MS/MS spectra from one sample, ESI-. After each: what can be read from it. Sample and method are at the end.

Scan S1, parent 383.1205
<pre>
191.056;1.00 C7H11O6-
173.046;0.04
191.143;0.03
127.041;0.02
</pre>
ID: The ion is C14H23O12-. Estimated probability 0.99. RT 0.8 min. CE 30.

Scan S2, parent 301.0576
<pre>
168.005;1.00 C7H4O5-•
149.995;0.94
125.025;0.52 C6H5O3-
124.016;0.42 C6H4O3-•
121.029;0.34 C7H5O2-
</pre>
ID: Ion C12H13O9-, likely [M-H]- of C12H14O9; structure open. Estimated probability 0.97. RT 1.0 min. CE 30.

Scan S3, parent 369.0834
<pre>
207.051;1.00 C7H11O7-
135.045;0.50 C8H7O2-
179.034;0.22
129.019;0.18
189.040;0.16 C7H9O6-
127.040;0.11 C6H7O3-
101.024;0.09 C4H5O3-
109.028;0.08
134.037;0.05
</pre>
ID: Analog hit: Chlorogenic Acid | O=C(C=Cc1ccc(O)c(O)c1)OC1CC(O)(C(=O)O)CC(O)C1O | [M-H]- | delta +15.9949 | +O. That gives C16H18O10 ([M-H]-). Likely change: an extra oxygen (hydroxylated or oxidized form). Treat the relationship as a lead only. RT 1.3 min. CE 30.

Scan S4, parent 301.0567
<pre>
168.006;1.00 C7H4O5-•
149.995;0.49
125.025;0.42 C6H5O3-
124.017;0.29 C6H4O3-•
</pre>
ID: Ion C12H13O9-, likely [M-H]- of C12H14O9; structure open. Estimated probability 0.99. RT 1.4 min. CE 30.

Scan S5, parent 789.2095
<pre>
789.208;1.00 precursor
285.040;0.96 C15H9O6-
517.118;0.65 C21H25O15-
627.160;0.60
491.138;0.36 C20H27O14-
267.026;0.32
661.097;0.12
</pre>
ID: Ion C33H41O22-, likely [M-H]- of C33H42O22; structure open. Estimated probability 0.98. RT 1.4 min. CE 30.

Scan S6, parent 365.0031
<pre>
153.019;1.00
210.993;0.71 C5H5ClFN2O4-
109.029;0.69 C6H5O2-
120.997;0.61 C3H3ClFN2-
119.050;0.47 C8H7O-
108.021;0.28 C6H4O2-•
</pre>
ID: Level 4: C8H11ClFN2O11-. RT 1.5 min. CE 30.

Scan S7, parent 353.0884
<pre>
191.056;1.00 C7H11O6- quinate
135.045;0.80 C8H7O2-
179.035;0.38 C9H7O4- caffeate
134.037;0.08
161.024;0.04 C9H5O3-
127.040;0.03 C6H7O3-
173.045;0.03 C7H9O5-
155.035;0.02 C7H7O4-
191.137;0.02
191.150;0.02
</pre>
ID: [M-H]- of Chlorogenic Acid (C16H18O9); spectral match. O=C(C=Cc1ccc(O)c(O)c1)OC1CC(O)(C(=O)O)CC(O)C1O. Compound class: Organooxygen compounds. RT 1.6 min. CE 30.

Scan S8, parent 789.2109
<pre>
627.159;1.00 C27H31O17-
789.212;0.87 precursor
517.122;0.71 C21H25O15-
285.041;0.57 C15H9O6-
267.033;0.25
447.091;0.14 C21H19O11-
517.669;0.09
</pre>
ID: Ion C33H41O22-, likely [M-H]- of C33H42O22; structure open. Estimated probability 0.97. RT 1.6 min. CE 30.

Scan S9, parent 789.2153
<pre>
789.209;1.00 precursor
627.159;0.99 C27H31O17-
285.041;0.91 C15H9O6-
517.123;0.89 C14H29O20-
491.145;0.39
447.099;0.37 C14H23O16-
267.030;0.33
</pre>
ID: Ion C33H41O22-, likely [M-H]- of C33H42O22; structure open. Estimated probability 0.98. RT 1.7 min. CE 30.

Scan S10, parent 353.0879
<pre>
191.056;1.00 C7H11O6-
135.045;0.67 C8H7O2-
179.035;0.26 C9H7O4-
134.036;0.07
173.045;0.06 C7H9O5-
127.041;0.06
155.035;0.06 C7H7O4-
153.021;0.05
</pre>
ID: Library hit: Chlorogenic Acid; C16H18O9; [M-H]-; O=C(C=Cc1ccc(O)c(O)c1)OC1CC(O)(C(=O)O)CC(O)C1O. Could also be Cryptochlorogenic acid (O=C(C=Cc1ccc(O)c(O)c1)OC1C(O)CC(O)(C(=O)O)CC1O). (Organooxygen compounds). RT 1.8 min. CE 30.

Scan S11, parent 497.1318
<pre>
289.072;1.00 C15H13O6-
245.083;0.32
341.087;0.28 C15H17O9-
137.024;0.27 C7H5O3-
239.056;0.23 C11H11O6-
205.052;0.11
179.035;0.10 C9H7O4-
451.125;0.10 C21H23O11-
299.078;0.07 C13H15O8-
151.040;0.05 C8H7O3-
</pre>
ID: The ion is C22H25O13-. Likely class: Flavonoids. Estimated probability 1.00. RT 1.9 min. CE 30.

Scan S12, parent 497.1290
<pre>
289.072;1.00 C15H13O6-
245.081;0.38 C14H13O4-
451.124;0.30 C21H23O11-
137.024;0.14 C7H5O3-
341.089;0.11 C15H17O9-
125.023;0.08
205.050;0.07 C11H9O4-
271.060;0.06 C15H11O5-
179.037;0.04
</pre>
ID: The ion is C22H25O13-. Likely class: Flavonoids. Estimated probability 1.00. RT 2.0 min. CE 30.

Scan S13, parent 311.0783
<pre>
173.046;1.00 C7H9O5-
137.024;0.65 C7H5O3-
191.055;0.51
111.045;0.44 C6H7O2-
189.135;0.19
</pre>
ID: The ion is C14H15O8-. Likely class: Organooxygen compounds. Estimated probability 1.00. RT 2.1 min. CE 30.

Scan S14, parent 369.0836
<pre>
207.051;1.00 C7H11O7-
129.019;0.06 C5H5O4-
109.030;0.05
127.040;0.03
135.045;0.02 C8H7O2-
179.035;0.02 C9H7O4-
</pre>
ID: Level 3: related to the [M-H]- ion of 4-[(E)-3-(3,4-dihydroxyphenyl)prop-2-enoyl]oxy-2,3-dihydroxy-2-methylbutanoic acid, CC(O)(C(=O)O)C(O)COC(=O)C=Cc1ccc(O)c(O)c1, with +C2H2O2 (+58.0055 Da). Formula C16H18O10, [M-H]-. The scaffold is a hypothesis. RT 2.2 min. CE 30.

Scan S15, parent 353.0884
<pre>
135.045;1.00 C8H7O2-
191.056;0.65 C7H11O6-
173.046;0.56 C7H9O5-
179.035;0.33 C9H7O4-
161.026;0.07
134.038;0.06
137.023;0.05
155.033;0.04
</pre>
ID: The ion is C16H17O9-. Likely class: Cinnamic acids and derivatives. Estimated probability 1.00. RT 2.4 min. CE 30.

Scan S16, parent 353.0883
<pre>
135.045;1.00 C8H7O2-
191.056;0.81 C7H11O6-
173.046;0.68 C7H9O5-
179.035;0.51 C9H7O4-
134.038;0.09
111.044;0.08 C6H7O2-
161.023;0.08
</pre>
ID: The ion is C16H17O9-. Likely class: Cinnamic acids and derivatives. Estimated probability 1.00. RT 2.4 min. CE 30.

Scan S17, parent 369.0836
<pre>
207.051;1.00 C7H11O7-
135.044;0.11
129.019;0.07 C5H5O4-
109.028;0.04 C6H5O2-
</pre>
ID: Ion C16H17O10-, likely [M-H]- of C16H18O10; structure open. Estimated probability 1.00. RT 2.6 min. CE 30.
Chance of each structure for C16H18O10 [M-H]-: O=C(C=Cc1ccc(O)c(O)c1)OC1CC(O)(C(=O)O)C(O)C(O)C1O: 0.13 | O=C(C=Cc1ccc(O)c(O)c1)OC1C(O)C(O)CC(O)(C(=O)O)C1O (in silico): 0.06 | not listed: 0.81

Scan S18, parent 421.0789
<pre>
375.070;1.00 C18H15O9-
179.035;0.36 C9H7O4-
191.056;0.33 C7H11O6-
135.045;0.26 C8H7O2-
161.022;0.23
</pre>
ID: The ion is C19H17O11-. Estimated probability 0.96. RT 2.9 min. CE 30.

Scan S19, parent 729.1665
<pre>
375.069;1.00 C16H16NaO9-
729.173;0.06 precursor
375.464;0.03
376.241;0.03
</pre>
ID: The ion is C32H34NaO18-. This ion alone may not settle the call. Estimated probability 0.98. RT 2.9 min. CE 30.

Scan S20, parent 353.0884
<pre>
191.056;1.00 C7H11O6-
135.045;0.06 C8H7O2-
173.045;0.05 C7H9O5-
127.039;0.03 C6H7O3-
179.035;0.02
191.152;0.02
</pre>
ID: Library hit: Chlorogenic Acid; C16H18O9; [M-H]-; O=C(C=Cc1ccc(O)c(O)c1)OC1CC(O)(C(=O)O)CC(O)C1O. The spectrum does not separate it from 1-Caffeoylquinic acid (O=C(C=Cc1ccc(O)c(O)c1)OC1(C(=O)O)CC(O)C(O)C(O)C1). (Organooxygen compounds). RT 2.9 min. CE 30.

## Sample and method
Organism: Ipomoea batatas
MS platform: Shimadzu LCMS-9030
Method: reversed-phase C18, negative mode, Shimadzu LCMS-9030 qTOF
Extract: 80% methanol
Strain: Bellevue
Material: leaves
This injection: sample source: leaves Biological Replication; chromatography: Reversed phase; Shim pack Velox C18 (100 x 2.1 mm, 2.7 um)
Dataset: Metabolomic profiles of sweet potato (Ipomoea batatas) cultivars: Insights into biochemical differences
